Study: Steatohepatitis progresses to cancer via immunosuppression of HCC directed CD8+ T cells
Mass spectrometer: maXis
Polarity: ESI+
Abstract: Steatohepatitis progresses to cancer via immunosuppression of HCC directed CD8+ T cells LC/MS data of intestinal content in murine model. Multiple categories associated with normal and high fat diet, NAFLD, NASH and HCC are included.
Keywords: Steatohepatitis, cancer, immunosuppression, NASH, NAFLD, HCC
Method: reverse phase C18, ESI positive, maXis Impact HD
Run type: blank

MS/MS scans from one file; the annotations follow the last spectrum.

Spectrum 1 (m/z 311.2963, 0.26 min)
tall, > 50 %	311.296 [C20H39O2+ (precursor)]
medium, 10–50 %	81.069 [C6H9+]	83.086 [C6H11+]	95.085 [C7H11+]	97.063 [C6H9O+]	121.105	135.115 [C10H15+]	149.135	245.229 [C18H29+]	247.242 [C18H31+]	263.236 [C18H31O+]	264.243	265.255 [C18H33O+]	266.260
Spectrum 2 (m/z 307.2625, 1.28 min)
tall, > 50 %	81.070 [C6H9+]	263.239 [C18H31O+]
medium, 10–50 %	83.083	93.070 [C7H9+]	97.100 [C7H13+]	109.101 [C8H13+]	123.118 [C9H15+]	137.137	147.117 [C11H15+]	151.115	163.159	221.236	245.229	246.233
Spectrum 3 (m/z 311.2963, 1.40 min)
tall, > 50 %	311.296 [C20H39O2+ (precursor)]
medium, 10–50 %	81.068	83.084 [C6H11+]	95.086 [C7H11+]	109.101 [C8H13+]	111.116 [C8H15+]	121.102 [C9H13+]	135.118 [C10H15+]	149.133 [C11H17+]	245.231	247.244 [C18H31+]	263.238	265.253 [C18H33O+]	266.259
Spectrum 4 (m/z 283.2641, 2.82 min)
tall, > 50 %	129.092 [C7H13O2+]	181.158 [C12H21O+]	219.216	257.248 [C16H33O2+]	265.252 [C18H33O+]	275.263	283.264 [C18H35O2+ (precursor)]
medium, 10–50 %	81.069 [C6H9+]	97.101 [C7H13+]	109.100 [C8H13+]	112.028	125.100	137.132 [C10H17+]	195.175 [C13H23O+]
Spectrum 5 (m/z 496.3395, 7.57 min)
tall, > 50 %	184.075	496.341 [C24H51NO7P+ (precursor)]
medium, 10–50 %	104.107 [C5H14NO+]	125.000 [C2H6O4P+]	258.110	331.116	353.107	357.218	403.198	403.227	436.118	463.084
short, ≤ 10 %	219.924	456.949
Spectrum 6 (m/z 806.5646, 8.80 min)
tall, > 50 %	184.076 [C12H10NO+]
medium, 10–50 %	806.575 [C46H81NO8P+ (precursor)]
short, ≤ 10 %	124.998 [C2H6O4P+]	231.042	264.220	605.541	803.650
Spectrum 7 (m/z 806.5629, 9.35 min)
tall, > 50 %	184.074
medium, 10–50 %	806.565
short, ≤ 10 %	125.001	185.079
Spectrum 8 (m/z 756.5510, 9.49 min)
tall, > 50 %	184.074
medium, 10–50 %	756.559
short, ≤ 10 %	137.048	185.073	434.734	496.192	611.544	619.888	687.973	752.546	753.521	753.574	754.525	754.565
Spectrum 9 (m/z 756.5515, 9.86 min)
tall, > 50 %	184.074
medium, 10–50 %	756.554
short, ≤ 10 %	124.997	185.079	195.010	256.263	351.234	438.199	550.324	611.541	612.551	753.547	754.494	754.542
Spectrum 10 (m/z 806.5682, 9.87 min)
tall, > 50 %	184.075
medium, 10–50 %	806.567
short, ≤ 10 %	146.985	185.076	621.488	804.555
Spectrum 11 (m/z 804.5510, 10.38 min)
tall, > 50 %	184.075	804.554 [C44H80NNaO8P+ (precursor)]
medium, 10–50 %	146.984 [C4H4O4P+]	621.487	745.480 [C41H71NaO8P+]
short, ≤ 10 %	86.096 [C5H12N+]	125.000	164.990	185.079	337.273	599.511	600.500	622.492	746.484
Spectrum 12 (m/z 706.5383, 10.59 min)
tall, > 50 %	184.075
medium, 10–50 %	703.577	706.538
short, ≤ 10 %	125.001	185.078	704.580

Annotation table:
1 (311.2963): The ion is C20H39O2+. Likely class: Fatty Acyls.
2 (307.2625): The ion is C20H35O2+. Confidence 0.98.
3 (311.2963): C20H38O2, [M+H]+: FA 18:1 ethyl ester or an isomer (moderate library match).
4 (283.2641): The ion is C18H35O2+.
5 (496.3395): lysophosphatidylcholine; LPC 16:0; C24H50NO7P; [M+H]+.
6 (806.5646): PC 38:6, C46H80NO8P, [M+H]+; phosphatidylcholine by its class-specific fragments. Only the total of carbons and double bonds is known.
7 (806.5629): Likely formula C46H80NO8P ([M+H]+, ion C46H81NO8P+). Likely class: Glycerophospholipids. Confidence 0.94.
8 (756.5510): Fragments are those of a phosphatidylcholine. Mass fits PC 34:3, C42H78NO8P, as [M+H]+.
9 (756.5515): Fragments are those of a phosphatidylcholine. Mass fits PC 34:3, C42H78NO8P, as [M+H]+.
10 (806.5682): Likely formula C46H80NO8P ([M+H]+, ion C46H81NO8P+). Likely class: Glycerophospholipids. Confidence 0.94.
11 (804.5510): The ion is C44H80NNaO8P+. Likely class: Glycerophospholipids. Confidence 0.98.
12 (706.5383): Lipid: PC 30:0 (C38H76NO8P, [M+H]+).
